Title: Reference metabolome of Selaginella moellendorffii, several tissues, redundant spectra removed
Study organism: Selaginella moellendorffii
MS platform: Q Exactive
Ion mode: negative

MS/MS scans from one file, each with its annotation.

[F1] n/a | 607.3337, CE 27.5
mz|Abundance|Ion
563.3455|694|C28H51O11-
521.3326|269|C26H49O10-
503.3228|1000|C26H47O9-
359.2802|138|C20H39O5-
231.0775|253|
113.0240|171|C5H5O3-
101.0243|263|C4H5O3-
85.0292|175|C4H5O2-
71.0137|207|C3H3O2-
59.0138|928|C2H3O2-
Which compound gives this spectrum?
C29H51O13-; most likely C29H52O13 as [M-H]-. No structure assigned.

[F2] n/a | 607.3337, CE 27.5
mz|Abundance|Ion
563.3444|366|C28H51O11-
521.3341|221|C26H49O10-
503.3234|1000|C26H47O9-
359.2805|157|C20H39O5-
113.0243|216|C5H5O3-
101.0243|175|C4H5O3-
89.0244|94|C3H5O3-
85.0294|155|C4H5O2-
71.0137|253|C3H3O2-
59.0138|919|C2H3O2-
Annotation?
Composition C29H51O13-; not identified further.

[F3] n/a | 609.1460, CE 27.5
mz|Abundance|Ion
369.0823|492|C16H17O10-
239.0561|1000|C11H11O6-
223.0462|237|C7H11O8-
205.0350|228|C7H9O7-
179.0347|618|C9H7O4-
177.0558|294|C10H9O3-
149.0606|243|C9H9O2-
129.0193|189|C5H5O4-
111.0087|223|C5H3O3-
85.0294|654|C4H5O2-
Best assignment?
Composition C27H29O16-; not identified further.

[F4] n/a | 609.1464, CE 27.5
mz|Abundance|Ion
609.1464|1000|C27H29O16- precursor
489.1043|78|C23H21O12-
429.0820|74|
411.0727|73|C21H15O9-
399.0720|401|C20H15O9-
381.0620|88|C20H13O8-
369.0613|666|C19H13O8-
341.0665|84|
339.0510|166|C18H11O7-
327.0514|71|C17H11O7-
What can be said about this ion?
Formula C27H30O16, ion [M-H]-. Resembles Luteolin 6-C-glucoside 8-C-arabinoside (C1(O)C(O)C(CO)OC(c2c(O)c(C3OC(CO)C(O)C(O)C3O)c3oc(-c4ccc(O)c(O)c4)cc(=O)c3c2O)C1O) but not peak for peak; possibly an isomer. Compound class: Flavonoids.

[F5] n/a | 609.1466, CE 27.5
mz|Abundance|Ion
369.0825|755|C16H17O10-
239.0563|858|C11H11O6-
223.0460|1000|C7H11O8-
205.0351|522|C7H9O7-
179.0350|415|C9H7O4-
177.0554|210|C10H9O3-
149.0608|162|C9H9O2-
129.0196|299|C5H5O4-
111.0087|430|C5H3O3-
85.0293|700|C4H5O2-
Annotation?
Composition C27H29O16-; not identified further.

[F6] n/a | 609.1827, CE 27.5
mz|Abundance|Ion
609.1842|447|C28H33O15- precursor
565.2126|144|
267.0665|807|C16H11O4-
255.0662|1000|C15H11O4-
223.0765|253|C15H11O2-
211.0762|306|C14H11O2-
101.0243|201|C4H5O3-
93.0343|200|C6H5O-
71.0137|201|C3H3O2-
59.0138|192|C2H3O2-
Identity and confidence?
C28H33O15-; most likely C28H34O15 as [M-H]-. No structure assigned.

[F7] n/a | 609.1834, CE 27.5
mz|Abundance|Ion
447.1300|676|C22H23O10-
223.0613|1000|C11H11O5-
208.0377|639|C10H8O5-•
207.0664|84|C11H11O4-
205.0497|64|
193.0136|52|C9H5O5-
179.0715|91|C10H11O3-
164.0478|133|C9H8O3-•
153.0553|141|C8H9O3-
138.0316|52|
Which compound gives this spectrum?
C28H33O15-; most likely C28H34O15 as [M-H]-. No structure assigned.

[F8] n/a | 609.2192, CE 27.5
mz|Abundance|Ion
609.2192|1000|C29H37O14- precursor
239.0916|68|
225.0769|767|C11H13O5-
224.0683|77|
181.0871|56|C10H13O3-
181.0504|54|C9H9O4-
166.0633|320|C9H10O3-•
165.0558|211|C9H9O3-
73.0296|85|C3H5O2-
59.0138|342|C2H3O2-
Identity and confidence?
C29H37O14-; most likely C29H38O14 as [M-H]-. No structure assigned.
